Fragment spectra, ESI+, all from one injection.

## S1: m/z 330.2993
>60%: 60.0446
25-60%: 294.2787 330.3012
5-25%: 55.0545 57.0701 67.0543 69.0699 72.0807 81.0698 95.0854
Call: Composition C19H40NO3+; not identified further. Observed at 2.8 min.
Assigned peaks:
  330.3012 = C19H40NO3+ precursor
  294.2787 = C19H36NO+
  95.0854 = C7H11+
  81.0698 = C6H9+
  72.0807 = C4H10N+
  69.0699 = C5H9+
  67.0543 = C5H7+
  60.0446 = C2H6NO+
  57.0701 = C4H9+
  55.0545 = C4H7+

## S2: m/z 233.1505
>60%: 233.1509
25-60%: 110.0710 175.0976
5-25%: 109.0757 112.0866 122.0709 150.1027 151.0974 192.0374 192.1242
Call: Composition C11H17N6+; not identified further. Observed at 4.6 min.
Assigned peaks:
  233.1509 = C11H17N6+ precursor
  192.1242 = C9H14N5+
  175.0976 = C9H11N4+
  151.0974 = C7H11N4+
  150.1027 = C8H12N3+
  122.0709 = C6H8N3+
  112.0866 = C5H10N3+
  110.0710 = C5H8N3+
  109.0757 = C6H9N2+

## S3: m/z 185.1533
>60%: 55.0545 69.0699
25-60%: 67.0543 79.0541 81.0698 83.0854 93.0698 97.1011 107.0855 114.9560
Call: Level 4: C11H21O2+. Observed at 0.1 min.
Assigned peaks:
  107.0855 = C8H11+
  97.1011 = C7H13+
  93.0698 = C7H9+
  83.0854 = C6H11+
  81.0698 = C6H9+
  79.0541 = C6H7+
  69.0699 = C5H9+
  67.0543 = C5H7+
  55.0545 = C4H7+

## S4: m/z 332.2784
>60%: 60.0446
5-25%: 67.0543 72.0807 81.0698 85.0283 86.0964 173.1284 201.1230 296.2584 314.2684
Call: Ion C18H38NO4+, likely [M+H]+ of C18H37NO4; structure open. Observed at 2.6 min.
Assigned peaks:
  314.2684 = C18H36NO3+
  296.2584 = C18H34NO2+
  86.0964 = C5H12N+
  85.0283 = C4H5O2+
  81.0698 = C6H9+
  72.0807 = C4H10N+
  67.0543 = C5H7+
  60.0446 = C2H6NO+

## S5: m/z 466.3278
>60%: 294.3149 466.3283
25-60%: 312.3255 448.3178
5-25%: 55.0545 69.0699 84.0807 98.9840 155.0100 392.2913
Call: Composition C23H49NO6P+; not identified further. Likely class: Glycerophospholipids. Observed at 3.1 min.
Assigned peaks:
  466.3283 = C23H49NO6P+ precursor
  448.3178 = C23H47NO5P+
  392.2913 = C20H43NO4P+
  312.3255 = C20H42NO+
  294.3149 = C20H40N+
  155.0100 = C3H8O5P+
  98.9840 = H4O4P+
  84.0807 = C5H10N+
  69.0699 = C5H9+
  55.0545 = C4H7+

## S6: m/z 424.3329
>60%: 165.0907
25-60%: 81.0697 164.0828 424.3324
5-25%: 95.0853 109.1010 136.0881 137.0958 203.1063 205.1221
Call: The ion is best explained as C29H44O2+. Observed at 3.6 min.
Assigned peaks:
  424.3324 = C29H44O2+ precursor
  205.1221 = C13H17O2+
  203.1063 = C13H15O2+
  165.0907 = C10H13O2+
  164.0828 = C10H12O2+•
  137.0958 = C9H13O+
  136.0881 = C9H12O+•
  109.1010 = C8H13+
  95.0853 = C7H11+
  81.0697 = C6H9+

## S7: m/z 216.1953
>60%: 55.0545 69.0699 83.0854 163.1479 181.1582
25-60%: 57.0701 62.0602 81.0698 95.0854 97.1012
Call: Level 3: related to the [M+H]+ ion of 12-Hydroxy lauric acid, O=C(O)CCCCCCCCCCCO, with +HN -O (-0.9840 Da). That gives C12H25NO2 ([M+H]+). Most simply O replaced by NH (such as acid to amide), position undetermined. The formula is firmer than the structure. Observed at 2.6 min.
Assigned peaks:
  181.1582 = C12H21O+
  163.1479 = C12H19+
  97.1012 = C7H13+
  95.0854 = C7H11+
  83.0854 = C6H11+
  81.0698 = C6H9+
  69.0699 = C5H9+
  57.0701 = C4H9+
  55.0545 = C4H7+

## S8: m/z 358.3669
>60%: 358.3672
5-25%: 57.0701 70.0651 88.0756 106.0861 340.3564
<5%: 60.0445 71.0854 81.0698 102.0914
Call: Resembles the [M+H]+ spectrum of Lauryldiethanolamine (CCCCCCCCCCCCN(CCO)CCO, m/z 274.2741); the precursor differs by +C6H12. Likely C22H47NO2, observed as [M+H]+. Probably C6H12 more (longer chain); the site is not known. The link is tentative. Observed at 3.0 min.
Assigned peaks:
  358.3672 = C22H48NO2+ precursor
  340.3564 = C22H46NO+
  106.0861 = C4H12NO2+
  102.0914 = C5H12NO+
  88.0756 = C4H10NO+
  71.0854 = C5H11+
  70.0651 = C4H8N+
  60.0445 = C2H6NO+
  57.0701 = C4H9+

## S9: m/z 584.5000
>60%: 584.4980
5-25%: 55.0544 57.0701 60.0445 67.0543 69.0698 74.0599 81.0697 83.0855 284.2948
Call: [M+Na]+ of Cer 36:3;O2, C36H67NO3. Another ion of the same compound would help confirm this. Observed at 3.9 min.
Assigned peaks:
  584.4980 = C36H67NNaO3+ precursor
  284.2948 = C18H38NO+
  83.0855 = C6H11+
  81.0697 = C6H9+
  74.0599 = C3H8NO+
  69.0698 = C5H9+
  67.0543 = C5H7+
  60.0445 = C2H6NO+
  57.0701 = C4H9+
  55.0544 = C4H7+

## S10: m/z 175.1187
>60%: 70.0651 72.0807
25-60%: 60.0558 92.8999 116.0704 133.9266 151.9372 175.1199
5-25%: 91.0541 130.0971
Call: Composition C6H15N4O2+; not identified further. Likely class: Carboxylic acids and derivatives. May be an in-source fragment. Observed at 0.9 min.
Assigned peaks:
  175.1199 = C6H15N4O2+ precursor
  130.0971 = C5H12N3O+
  116.0704 = C5H10NO2+
  72.0807 = C4H10N+
  70.0651 = C4H8N+

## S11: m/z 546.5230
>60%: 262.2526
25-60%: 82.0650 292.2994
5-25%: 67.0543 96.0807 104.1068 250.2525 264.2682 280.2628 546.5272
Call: Composition C36H68NO2+; not identified further. Observed at 4.1 min.
Assigned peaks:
  546.5272 = C36H68NO2+ precursor
  292.2994 = C20H38N+
  280.2628 = C18H34NO+
  264.2682 = C18H34N+
  262.2526 = C18H32N+
  250.2525 = C17H32N+
  104.1068 = C5H14NO+
  96.0807 = C6H10N+
  82.0650 = C5H8N+
  67.0543 = C5H7+

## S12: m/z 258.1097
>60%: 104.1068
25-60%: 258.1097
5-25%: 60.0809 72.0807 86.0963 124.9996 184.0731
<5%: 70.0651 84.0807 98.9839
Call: No confident match or formula. Observed at 0.8 min.

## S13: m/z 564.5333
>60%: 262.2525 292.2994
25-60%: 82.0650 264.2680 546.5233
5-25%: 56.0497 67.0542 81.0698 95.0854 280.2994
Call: Level 3: Cer 36:2;O2 | C36H69NO3 | [M+H]+. Sum composition; the individual chains are not resolved. Observed at 4.0 min.
Assigned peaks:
  546.5233 = C36H68NO2+
  292.2994 = C20H38N+
  280.2994 = C19H38N+
  264.2680 = C18H34N+
  262.2525 = C18H32N+
  95.0854 = C7H11+
  82.0650 = C5H8N+
  81.0698 = C6H9+
  67.0542 = C5H7+
  56.0497 = C3H6N+

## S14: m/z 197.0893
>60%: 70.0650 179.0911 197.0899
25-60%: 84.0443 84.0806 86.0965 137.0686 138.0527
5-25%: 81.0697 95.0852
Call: Ion C7H14N2NaO3+, likely [M+Na]+ of C7H14N2O3; structure open. Likely class: Carboxylic acids and derivatives. Another ion of the same compound would help confirm this. Observed at 0.4 min.
Assigned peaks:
  197.0899 = C7H14N2NaO3+ precursor
  138.0527 = C5H9NNaO2+
  137.0686 = C5H10N2NaO+
  95.0852 = C7H11+
  86.0965 = C5H12N+
  84.0806 = C5H10N+
  84.0443 = C4H6NO+
  81.0697 = C6H9+
  70.0650 = C4H8N+

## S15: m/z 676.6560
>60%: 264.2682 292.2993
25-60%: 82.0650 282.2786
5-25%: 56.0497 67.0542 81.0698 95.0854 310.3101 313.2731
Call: ceramide; Cer 44:2;O2; C44H85NO3; [M+H]+. Observed at 5.5 min.
Assigned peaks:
  313.2731 = C19H37O3+
  310.3101 = C20H40NO+
  292.2993 = C20H38N+
  282.2786 = C18H36NO+
  264.2682 = C18H34N+
  95.0854 = C7H11+
  82.0650 = C5H8N+
  81.0698 = C6H9+
  67.0542 = C5H7+
  56.0497 = C3H6N+

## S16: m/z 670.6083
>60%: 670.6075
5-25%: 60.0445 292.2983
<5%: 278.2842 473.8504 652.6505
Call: [M+Na]+ of Cer 42:2;O2, C42H81NO3. Another ion of the same compound would help confirm this. Observed at 5.3 min.
Assigned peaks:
  670.6075 = C42H81NNaO3+ precursor
  292.2983 = C20H38N+
  278.2842 = C19H36N+
  60.0445 = C2H6NO+

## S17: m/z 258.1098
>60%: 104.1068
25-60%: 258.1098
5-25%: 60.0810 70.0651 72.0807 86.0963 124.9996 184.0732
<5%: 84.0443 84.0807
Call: No confident match or formula. Observed at 1.4 min.

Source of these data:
Organism or sample type: Mus musculus
Instrument: Q Exactive
Stomach position: middle
Material: stomach tissue
Method: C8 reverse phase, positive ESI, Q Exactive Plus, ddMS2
Health: Chagas disease (infected)
Time: 12 days
Dataset: Mice GIMap Stomach Positive
MassIVE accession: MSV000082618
